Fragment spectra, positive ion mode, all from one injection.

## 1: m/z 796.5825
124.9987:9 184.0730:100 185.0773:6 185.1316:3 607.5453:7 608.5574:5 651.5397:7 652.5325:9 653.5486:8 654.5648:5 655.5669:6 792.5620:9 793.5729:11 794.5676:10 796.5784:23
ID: Ion formula C45H83NO8P+; adduct and structure open. Class: Glycerophospholipids. (p = 0.98). RT 9.8 min.

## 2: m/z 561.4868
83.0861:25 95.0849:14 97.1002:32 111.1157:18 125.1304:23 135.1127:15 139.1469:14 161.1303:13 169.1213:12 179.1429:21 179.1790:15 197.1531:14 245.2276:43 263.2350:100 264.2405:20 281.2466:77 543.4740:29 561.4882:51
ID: Ion formula C36H65O4+; adduct and structure open. Class: Fatty Acyls. (p = 1.00). RT 7.1 min.

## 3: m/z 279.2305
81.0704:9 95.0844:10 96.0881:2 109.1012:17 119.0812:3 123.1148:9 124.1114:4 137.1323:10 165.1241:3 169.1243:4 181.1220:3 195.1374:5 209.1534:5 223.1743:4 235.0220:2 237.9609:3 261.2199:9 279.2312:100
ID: Ion formula C18H31O2+; adduct and structure open. (p = 0.99). RT 6.4 min.

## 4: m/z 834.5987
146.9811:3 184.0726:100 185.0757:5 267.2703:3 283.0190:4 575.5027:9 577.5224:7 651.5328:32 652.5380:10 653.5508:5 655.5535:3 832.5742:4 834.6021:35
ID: [M+H]+ of PC 40:6, C48H84NO8P. (p = 0.91). RT 10.3 min.

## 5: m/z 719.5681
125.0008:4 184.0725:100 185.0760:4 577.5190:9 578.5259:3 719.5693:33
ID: Ion C39H80N2O7P+, likely [M+H]+ of C39H79N2O7P; structure open. (p = 0.91). RT 10.0 min.

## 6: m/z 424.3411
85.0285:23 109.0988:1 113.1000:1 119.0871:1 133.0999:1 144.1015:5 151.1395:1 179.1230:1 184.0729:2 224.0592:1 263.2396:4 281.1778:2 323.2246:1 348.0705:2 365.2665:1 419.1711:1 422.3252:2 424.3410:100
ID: [M+H]+ of CAR 18:2, C25H45NO4 (rule-based lipid annotation). RT 4.5 min.

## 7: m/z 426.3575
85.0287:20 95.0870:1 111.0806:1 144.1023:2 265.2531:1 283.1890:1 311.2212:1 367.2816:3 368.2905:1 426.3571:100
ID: Ion formula C25H48NO4+; adduct and structure open. Class: Fatty Acyls. (p = 1.00). RT 5.2 min.

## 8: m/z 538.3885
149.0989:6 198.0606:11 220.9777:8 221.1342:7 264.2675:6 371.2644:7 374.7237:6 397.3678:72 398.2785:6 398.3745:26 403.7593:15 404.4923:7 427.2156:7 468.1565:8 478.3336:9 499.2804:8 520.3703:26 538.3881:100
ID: lysophosphatidylethanolamine; LPE 22:0; C27H56NO7P; [M+H]+. Branching and the place of the chain on the backbone are not determined. RT 7.6 min.

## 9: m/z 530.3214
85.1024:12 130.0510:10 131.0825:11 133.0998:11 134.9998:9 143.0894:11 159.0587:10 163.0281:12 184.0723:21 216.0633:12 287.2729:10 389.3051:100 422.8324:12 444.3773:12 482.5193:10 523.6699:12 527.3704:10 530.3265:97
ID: Formula only (level 4): ion C27H49NO7P+; adduct uncertain. RT 4.8 min.

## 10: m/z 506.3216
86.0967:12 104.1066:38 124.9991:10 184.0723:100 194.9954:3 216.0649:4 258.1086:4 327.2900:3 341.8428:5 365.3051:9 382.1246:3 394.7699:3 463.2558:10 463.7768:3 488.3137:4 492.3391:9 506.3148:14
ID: Ion formula C25H49NO7P+; adduct and structure open. Class: Glycerophospholipids. (p = 0.99). RT 4.9 min.

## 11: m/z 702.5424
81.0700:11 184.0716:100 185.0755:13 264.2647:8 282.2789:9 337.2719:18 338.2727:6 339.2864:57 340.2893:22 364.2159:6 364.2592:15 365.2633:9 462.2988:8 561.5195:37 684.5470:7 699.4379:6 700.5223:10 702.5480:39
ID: Ion formula C39H77NO7P+; adduct and structure open. Class: Glycerophospholipids. (p = 0.96). RT 10.2 min.

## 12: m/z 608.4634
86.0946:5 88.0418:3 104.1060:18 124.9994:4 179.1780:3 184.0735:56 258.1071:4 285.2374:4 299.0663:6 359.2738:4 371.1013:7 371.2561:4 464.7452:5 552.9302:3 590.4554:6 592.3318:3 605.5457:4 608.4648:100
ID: LPC 24:0, C32H66NO7P, [M+H]+; lysophosphatidylcholine by its class-specific fragments. RT 9.3 min.

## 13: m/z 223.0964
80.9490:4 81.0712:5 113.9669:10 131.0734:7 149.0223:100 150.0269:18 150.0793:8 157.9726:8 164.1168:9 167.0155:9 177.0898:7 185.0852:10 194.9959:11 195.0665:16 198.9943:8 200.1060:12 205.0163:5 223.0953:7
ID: Ion C12H15O4+, likely [M+H]+ of C12H14O4; structure open. (p = 0.94). RT 2.9 min.
Ranked candidates for C12H14O4 [M+H]+: Monobutyl phthalate, CCCCOC(=O)c1ccccc1C(=O)O: 30% | Diethyl phthalate, CCOC(=O)c1ccccc1C(=O)OCC: 27% | other: 43%

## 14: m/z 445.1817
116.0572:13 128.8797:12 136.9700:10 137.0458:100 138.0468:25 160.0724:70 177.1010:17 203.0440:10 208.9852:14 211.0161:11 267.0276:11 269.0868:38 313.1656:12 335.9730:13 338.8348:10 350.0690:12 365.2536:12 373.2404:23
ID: Unknown. RT 1.1 min.

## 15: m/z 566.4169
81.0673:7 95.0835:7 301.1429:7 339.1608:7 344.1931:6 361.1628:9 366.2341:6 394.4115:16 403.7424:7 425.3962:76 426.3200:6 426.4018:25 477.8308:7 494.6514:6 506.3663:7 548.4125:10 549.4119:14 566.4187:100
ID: lysophosphatidylethanolamine; LPE 24:0; C29H60NO7P; [M+H]+. RT 9.0 min.

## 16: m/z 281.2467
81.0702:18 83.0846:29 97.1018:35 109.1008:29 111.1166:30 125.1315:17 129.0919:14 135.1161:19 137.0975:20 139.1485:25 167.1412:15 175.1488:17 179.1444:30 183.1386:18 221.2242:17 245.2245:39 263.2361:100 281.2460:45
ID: Ion formula C18H33O2+; adduct and structure open. Class: Fatty Acyls. (p = 1.00). RT 7.1 min.

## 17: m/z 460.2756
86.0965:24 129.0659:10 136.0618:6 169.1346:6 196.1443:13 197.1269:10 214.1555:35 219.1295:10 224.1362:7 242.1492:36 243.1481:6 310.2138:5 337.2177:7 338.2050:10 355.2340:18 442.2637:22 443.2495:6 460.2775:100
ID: Ion C20H38N5O7+, likely [M+H]+ of C20H37N5O7; structure open. (p = 0.96). RT 1.9 min.

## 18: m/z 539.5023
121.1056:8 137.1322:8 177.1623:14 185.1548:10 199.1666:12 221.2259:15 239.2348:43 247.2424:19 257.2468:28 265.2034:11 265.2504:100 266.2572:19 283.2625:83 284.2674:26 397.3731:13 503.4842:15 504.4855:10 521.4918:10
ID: Ion formula C34H67O4+; adduct and structure open. Class: Fatty Acyls. (p = 1.00). RT 8.0 min.

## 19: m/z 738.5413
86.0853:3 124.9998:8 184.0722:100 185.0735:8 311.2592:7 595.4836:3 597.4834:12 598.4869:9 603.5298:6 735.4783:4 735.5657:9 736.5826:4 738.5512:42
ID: ether phosphatidylcholine; PC O-34:5; C42H76NO7P; [M+H]+. Sum composition; the individual chains are not resolved. RT 10.5 min.

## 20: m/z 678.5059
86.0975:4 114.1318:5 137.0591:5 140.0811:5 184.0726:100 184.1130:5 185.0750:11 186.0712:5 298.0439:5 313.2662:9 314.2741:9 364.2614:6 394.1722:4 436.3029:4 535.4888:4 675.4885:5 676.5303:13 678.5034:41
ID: PC 28:0, C36H72NO8P, [M+H]+; phosphatidylcholine by its class-specific fragments. Sum composition; the individual chains are not resolved. RT 10.3 min.

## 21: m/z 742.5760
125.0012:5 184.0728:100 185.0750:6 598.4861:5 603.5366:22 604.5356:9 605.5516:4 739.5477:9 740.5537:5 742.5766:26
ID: ether phosphatidylcholine; PC O-34:3; C42H80NO7P; [M+H]+. RT 10.5 min.

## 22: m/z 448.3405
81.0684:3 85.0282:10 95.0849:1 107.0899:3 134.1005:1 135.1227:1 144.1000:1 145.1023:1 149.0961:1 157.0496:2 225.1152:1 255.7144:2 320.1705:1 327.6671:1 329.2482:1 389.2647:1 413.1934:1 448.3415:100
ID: Fragments are those of a acylcarnitine. Mass fits CAR 20:4, C27H45NO4, as [M+H]+. RT 4.5 min.

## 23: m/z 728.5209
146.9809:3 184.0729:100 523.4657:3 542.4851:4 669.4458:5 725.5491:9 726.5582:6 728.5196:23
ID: [M+H]+ of PC 32:3, C40H74NO8P. (p = 0.92). RT 8.0 min.

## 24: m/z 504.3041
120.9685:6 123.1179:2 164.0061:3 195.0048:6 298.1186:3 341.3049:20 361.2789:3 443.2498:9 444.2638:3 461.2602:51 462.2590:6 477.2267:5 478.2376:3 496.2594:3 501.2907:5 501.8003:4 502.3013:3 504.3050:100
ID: Level 3: C23H48NO7P | [M+Na]+ | LPE 18:0 or isomer. Branching and the place of the chain on the backbone are not determined. Class: lysophosphatidylethanolamine. RT 5.3 min.

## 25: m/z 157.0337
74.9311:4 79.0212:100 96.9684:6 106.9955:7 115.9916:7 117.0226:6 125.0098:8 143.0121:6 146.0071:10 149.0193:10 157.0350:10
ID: Unassigned. RT 3.9 min.

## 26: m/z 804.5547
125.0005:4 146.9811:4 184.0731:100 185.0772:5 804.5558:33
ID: [M+H]+ of PC 38:7, C46H78NO8P. (p = 0.99). RT 10.2 min.

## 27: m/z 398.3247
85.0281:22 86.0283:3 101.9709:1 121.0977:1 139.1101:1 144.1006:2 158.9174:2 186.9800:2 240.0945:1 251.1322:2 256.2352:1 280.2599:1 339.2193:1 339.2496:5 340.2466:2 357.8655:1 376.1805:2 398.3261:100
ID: Fragments are those of a acylcarnitine. Mass fits CAR 16:1, C23H43NO4, as [M+H]+. RT 4.2 min.

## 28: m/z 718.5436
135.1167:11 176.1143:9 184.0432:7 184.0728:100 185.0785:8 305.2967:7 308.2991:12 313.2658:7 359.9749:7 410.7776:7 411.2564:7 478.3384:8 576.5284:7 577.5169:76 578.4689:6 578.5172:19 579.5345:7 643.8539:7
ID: Unassigned. RT 8.2 min.

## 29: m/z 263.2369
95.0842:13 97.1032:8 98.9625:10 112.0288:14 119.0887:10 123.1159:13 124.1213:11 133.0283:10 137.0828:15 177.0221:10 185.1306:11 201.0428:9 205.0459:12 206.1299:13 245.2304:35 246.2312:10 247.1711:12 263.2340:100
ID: Not annotated. RT 6.3 min.

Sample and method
Organism or sample type: Mus musculus
MS platform: maXis
Title: CalTech murine model autism study
